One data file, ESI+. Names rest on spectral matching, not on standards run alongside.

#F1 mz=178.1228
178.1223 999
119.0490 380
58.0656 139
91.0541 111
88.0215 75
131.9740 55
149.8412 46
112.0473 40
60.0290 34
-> Composition C11H16NO+; not identified further. Retention time: 0.3 min.
Assigned peaks: 58.0656: C3H8N+ | 91.0541: C7H7+ | 119.0490: C8H7O+ | 178.1223: C11H16NO+ (precursor)
Candidates for C11H16NO [M]+, with the chance of each: (3-formylphenyl)methyl-trimethylazanium, C[N+](C)(C)Cc1cccc(C=O)c1: 34% | (2-formylphenyl)methyl-trimethylazanium, C[N+](C)(C)Cc1ccccc1C=O: 27% | trimethyl(phenacyl)azanium, C[N+](C)(C)CC(=O)c1ccccc1: 16% | (4-formylphenyl)methyl-trimethylazanium, C[N+](C)(C)Cc1ccc(C=O)cc1: 4% | something else: 19%

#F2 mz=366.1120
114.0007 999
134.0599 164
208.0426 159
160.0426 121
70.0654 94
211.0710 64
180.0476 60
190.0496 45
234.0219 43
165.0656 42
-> [M+H]+ of Amoxicillin (C16H19N3O5S); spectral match. CC1(C)SC2C(NC(=O)C(N)c3ccc(O)cc3)C(=O)N2C1C(=O)O. Compound class: Organoheterocyclic compounds / Lactams. Retention time: 0.5 min.
Assigned peaks: 70.0654: C4H8N+ | 114.0007: C4H4NOS+ | 134.0599: C8H8NO+ | 160.0426: C6H10NO2S+ | 165.0656: C8H9N2O2+ (piece *NC(=O)C(N)c1ccc(O)cc1) | 180.0476: C9H10NOS+ | 190.0496: C10H8NO3+ | 208.0426: C10H10NO2S+ | 211.0710: C9H11N2O4+ | 234.0219: C11H8NO3S+

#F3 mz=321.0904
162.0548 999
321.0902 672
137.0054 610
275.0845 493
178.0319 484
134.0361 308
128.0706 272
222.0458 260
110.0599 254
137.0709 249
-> Likely formula C15H16N2O4S ([M+H]+, ion C15H17N2O4S+). Retention time: 0.5 min.
Assigned peaks: 110.0599: C6H8NO+ | 128.0706: C6H10NO2+ | 134.0361: C8H6O2+• | 137.0054: C7H5OS+ | 137.0709: C7H9N2O+ | 162.0548: C9H8NO2+ | 178.0319: C9H8NOS+ | 222.0458: C10H10N2O2S+• | 275.0845: C14H15N2O2S+ | 321.0902: C15H17N2O4S+ (precursor)
Candidates for C15H16N2O4S [M+H]+, with the chance of each: 6beta-[(p-hydroxybenzylidene)amino]penicillanic acid, CC1(C)SC2C(N=Cc3ccc(O)cc3)C(=O)N2C1C(=O)O: 21% | C=C(C)C(C(=O)O)N1C(=O)C2NC(c3ccc(O)cc3)SC21 (in silico): 9% | something else: 70%

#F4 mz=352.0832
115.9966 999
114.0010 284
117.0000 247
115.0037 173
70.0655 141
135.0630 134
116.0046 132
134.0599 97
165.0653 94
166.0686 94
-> No confident match or formula. Retention time: 0.6 min.

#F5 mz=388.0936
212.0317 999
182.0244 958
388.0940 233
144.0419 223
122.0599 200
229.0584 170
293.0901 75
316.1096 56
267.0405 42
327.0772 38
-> C16H19N3O5S, seen as [M+Na]+. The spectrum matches Amoxicillin, CC1(C)SC2C(NC(=O)C(N)c3ccc(O)cc3)C(=O)N2C1C(=O)O (MSI level 2). Retention time: 0.6 min.
Assigned peaks: 122.0599: C7H8NO+ (piece *C(N)c1ccc(O)cc1) | 144.0419: C7H7NNaO+ | 212.0317: C10H7NNaO3+ | 229.0584: C10H10N2NaO3+ | 267.0405: C9H12N2NaO4S+ | 293.0901: C15H14N2NaO3+ | 316.1096: C14H19N3NaO2S+ | 327.0772: C15H16N2NaO3S+ | 388.0940: C16H19N3NaO5S+ (precursor)

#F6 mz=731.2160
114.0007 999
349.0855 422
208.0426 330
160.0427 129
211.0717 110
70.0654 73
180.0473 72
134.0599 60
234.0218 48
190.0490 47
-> Composition C32H39N6O10S2+; not identified further. Class: Peptidomimetics. Retention time: 0.6 min.
Assigned peaks: 70.0654: C4H8N+ | 114.0007: C4H4NOS+ | 134.0599: C8H8NO+ | 160.0427: C6H10NO2S+ | 180.0473: C9H10NOS+ | 190.0490: C10H8NO3+ | 208.0426: C10H10NO2S+
Candidates, with the chance of each: Amoxicillin, CC1(C)SC2C(NC(=O)C(N)c3ccc(O)cc3)C(=O)N2C1C(=O)O as [2M+H]+: 30% | CC1(C)SC(C(NC(=O)C(N)c2ccc(O)cc2)C(=O)NC(C(=O)NC2C(=O)N3C2SC(C)(C)C3C(=O)O)c2ccc(O)cc2)NC1C(=O)O as [M+H]+: 5% | something else: 65%

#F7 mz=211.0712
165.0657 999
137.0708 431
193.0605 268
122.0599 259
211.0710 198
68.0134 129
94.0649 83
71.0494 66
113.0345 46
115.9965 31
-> Likely formula C9H10N2O4 ([M+H]+, ion C9H11N2O4+). Retention time: 0.6 min.
Assigned peaks: 68.0134: C3H2NO+ | 71.0494: C4H7O+ | 94.0649: C6H8N+ | 113.0345: C4H5N2O2+ | 122.0599: C7H8NO+ | 137.0708: C7H9N2O+ | 165.0657: C8H9N2O2+ | 193.0605: C9H9N2O3+ | 211.0710: C9H11N2O4+ (precursor)

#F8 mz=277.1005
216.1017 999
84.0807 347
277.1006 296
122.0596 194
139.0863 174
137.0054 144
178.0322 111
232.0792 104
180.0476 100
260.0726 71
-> Composition C14H17N2O2S+; not identified further. Retention time: 0.6 min.
Assigned peaks: 84.0807: C5H10N+ | 122.0596: C7H8NO+ | 137.0054: C7H5OS+ | 139.0863: C7H11N2O+ | 178.0322: C9H8NOS+ | 180.0476: C9H10NOS+ | 216.1017: C13H14NO2+ | 232.0792: C13H14NOS+ | 277.1006: C14H17N2O2S+ (precursor)

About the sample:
Mass spectrometer: Q Exactive
Treatment: Amoxicillin
Method: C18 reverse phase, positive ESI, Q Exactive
Extract: methanol-water (1:1)
Material: drug tablet or capsule
Drug class: beta-lactam
Data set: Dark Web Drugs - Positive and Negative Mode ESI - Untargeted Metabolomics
